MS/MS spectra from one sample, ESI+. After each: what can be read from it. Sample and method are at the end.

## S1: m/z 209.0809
- VERY STRONG (over 50%): 149.0596 [C9H9O2+ (loss of C2H4O2)]
- STRONG (20 to 50%): 99.0444 [C5H7O2+] 106.0416 [C7H6O+•] 121.0649 [C8H9O+ (loss of C3H4O3)] 133.1011 135.1167 153.0908 177.0544 [C10H9O3+ (loss of CH4O)]
- MEDIUM (5 to 20%): 93.0339 [C6H5O+] 93.0703 [C7H9+] 105.0338 [C7H5O+] 125.0598 [C7H9O2+ (loss of C4H4O2)] 175.1480 181.0857 [C10H13O3+ (loss of CO)]
Result: Composition C11H13O4+; not identified further. Eluted at 219 s.

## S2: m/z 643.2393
- VERY STRONG (over 50%): 167.0701 [C9H11O3+] 181.0493 [C9H9O4+] 191.0701 [C11H11O3+]
- STRONG (20 to 50%): 417.1538 [C22H25O8+]
- MEDIUM (5 to 20%): 168.0736 173.0621 182.0527 192.0734 225.0753 [C11H13O5+] 233.0804 [C13H13O4+] 235.0961 [C13H15O4+] 263.0912 [C14H15O5+] 387.1431 [C21H23O7+] 418.1573
Result: Ion C33H39O13+, likely [M+H]+ of C33H38O13; structure open. Likely class: Furanoid lignans. Eluted at 222 s.

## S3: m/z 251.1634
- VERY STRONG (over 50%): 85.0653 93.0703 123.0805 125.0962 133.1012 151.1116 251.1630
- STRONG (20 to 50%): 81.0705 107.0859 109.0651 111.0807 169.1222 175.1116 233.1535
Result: No annotation. Eluted at 222 s.

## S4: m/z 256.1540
- VERY STRONG (over 50%): 105.0338 [C7H5O+] 163.0752 [C10H11O2+ (loss of C3H11NO2)]
- MEDIUM (5 to 20%): 164.0786
- WEAK (up to 5%): 106.0372 197.0122
Result: Ion C13H22NO4+, likely [M+NH4]+ of C13H18O4; structure open. Eluted at 224 s.

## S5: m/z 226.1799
- VERY STRONG (over 50%): 180.1745 [C12H22N+ (loss of CH2O2)] 226.1799 [C13H24NO2+ precursor]
- STRONG (20 to 50%): 81.0704 [C6H9+] 83.0861 [C6H11+] 93.0703 [C7H9+] 95.0859 [C7H11+] 97.1016 [C7H13+] 107.0858 [C8H11+] 109.1014 [C8H13+] 121.1013 125.0962 163.1479 [C12H19+ (loss of CH5NO2)] 167.0702 209.1536 [C13H21O2+ (loss of NH3)]
Result: Composition C13H24NO2+; not identified further. Eluted at 226 s.

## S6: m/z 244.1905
- VERY STRONG (over 50%): 226.1799 [C13H24NO2+ (loss of H2O)]
- STRONG (20 to 50%): 180.1745 [C12H22N+ (loss of CH2O2 + H2O)]
- MEDIUM (5 to 20%): 81.0704 [C6H9+] 83.0861 [C6H11+] 95.0859 [C7H11+] 97.1016 [C7H13+] 107.0858 [C8H11+] 121.1013 125.0962 163.1480 [C12H19+ (loss of CH7NO3)] 181.1586 [C12H21O+ (loss of CH5NO2)] 189.1120 208.1691 [C13H22NO+ (loss of 2 H2O)] 227.1832
Result: Ion C13H26NO3+, likely [M+H]+ of C13H25NO3; structure open. Eluted at 226 s.
Chance of each structure for C13H25NO3 [M+H]+: 13-amino-13-oxotridecanoic acid, NC(=O)CCCCCCCCCCCC(=O)O (in silico), p=21% | something else, p=79%

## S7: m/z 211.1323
- VERY STRONG (over 50%): 85.0653 [C5H9O+] 99.0445 [C5H7O2+] 113.0599 [C6H9O2+ (loss of C6H10O)] 133.1012 149.0597 [C9H9O2+ (loss of C3H10O)]
- STRONG (20 to 50%): 93.0704 [C7H9+] 101.0600 [C5H9O2+] 105.0338 [C7H5O+] 107.0858 [C8H11+] 135.1168 [C10H15+ (loss of C2H4O3)] 147.1167 [C11H15+ (loss of CH2O2 + H2O)] 153.0909 175.1115 [C12H15O+ (loss of 2 H2O)] 193.1222 [C12H17O2+ (loss of H2O)]
Result: Composition C12H19O3+; not identified further. Eluted at 227 s.

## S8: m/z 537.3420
- VERY STRONG (over 50%): 537.3418 [C30H49O8+ precursor]
- MEDIUM (5 to 20%): 107.0858 [C8H11+] 125.0963 137.0598 [C8H9O2+]
- WEAK (up to 5%): 93.0704 [C7H9+] 95.0496 [C6H7O+] 99.0443 [C5H7O2+] 109.0650 [C7H9O+] 135.0805 149.0963 163.0751 [C10H11O2+] 177.0542 [C10H9O3+] 227.1269 519.3325 [C30H47O7+ (loss of H2O)]
Result: Formula only (level 4): ion C30H49O8+; adduct uncertain. Eluted at 230 s.

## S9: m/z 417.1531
- VERY STRONG (over 50%): 167.0702 [C9H11O3+] 181.0494 [C9H9O4+]
- STRONG (20 to 50%): 191.0702 [C11H11O3+] 213.1119 [C11H17O4+] 227.1274 [C12H19O4+]
- MEDIUM (5 to 20%): 83.0860 [C6H11+] 99.0444 [C5H7O2+] 125.0963 168.0735 173.0597 [C11H9O2+] 175.0985 189.1120 [C9H17O4+] 383.2048 401.2173
Result: Composition C22H25O8+; not identified further. Likely class: Furanoid lignans. Eluted at 231 s.
Chance of each structure for C22H26O9 [M+H-H2O]+: Ciwujiatone, COc1cc(C(=O)C2COC(c3cc(OC)c(O)c(OC)c3)C2CO)cc(OC)c1O, p=25% | something else, p=75%

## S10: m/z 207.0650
- VERY STRONG (over 50%): 207.0650 [C11H11O4+ precursor]
- STRONG (20 to 50%): 119.0493 [C8H7O+ (loss of C3H4O3)] 147.0440 [C9H7O2+ (loss of C2H4O2)] 149.0596 [C9H9O2+ (loss of C2H2O2)] 164.0466 [C9H8O3+•] 179.0701 [C10H11O3+ (loss of CO)]
- MEDIUM (5 to 20%): 91.0547 [C7H7+] 93.0703 [C7H9+] 106.0416 [C7H6O+•] 121.0649 [C8H9O+ (loss of C3H2O3)] 123.0806 151.0752 [C9H11O2+ (loss of C2O2)] 177.0545 [C10H9O3+ (loss of CH2O)] 192.0414 [C10H8O4+•]
Result: Composition C11H11O4+; not identified further. Eluted at 232 s.

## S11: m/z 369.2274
- VERY STRONG (over 50%): 97.1015 [C7H13+] 125.0962 189.1120 [C9H17O4+] 369.2280 [C20H33O6+ precursor]
- STRONG (20 to 50%): 81.0704 [C6H9+] 83.0861 [C6H11+] 95.0859 [C7H11+] 107.0858 [C8H11+] 109.1015 [C8H13+] 123.0805 153.0909 165.0908 [C10H13O2+] 167.1064 [C10H15O2+] 227.1310
Result: Composition C20H33O6+; not identified further. Eluted at 232 s.

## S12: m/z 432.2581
- VERY STRONG (over 50%): 81.0704 [C6H9+] 209.1170 [C12H17O3+] 397.2217 [C21H33O7+ (loss of H2O + NH3)]
- STRONG (20 to 50%): 99.0445 [C5H7O2+] 107.0858 [C8H11+] 117.0700 [C9H9+] 119.0857 [C9H11+] 123.0806 125.0963 135.0806 149.0959 163.1115 [C11H15O+] 167.1065 [C10H15O2+] 191.1062 [C12H15O2+]
Result: Ion C21H38NO8+, likely [M+NH4]+ of C21H34O8; structure open. Eluted at 233 s.

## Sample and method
Species named by the depositors: Bike
Instrument: Q Exactive
Study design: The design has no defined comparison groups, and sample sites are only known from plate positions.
Preparation in this study: Surfaces swabbed with prewashed 50% ethanol swabs; data-dependent MS/MS on a Q Exactive.
Sample: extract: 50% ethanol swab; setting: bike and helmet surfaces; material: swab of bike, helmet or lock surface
Data set: Wide MS Course Human Habitat Group 1
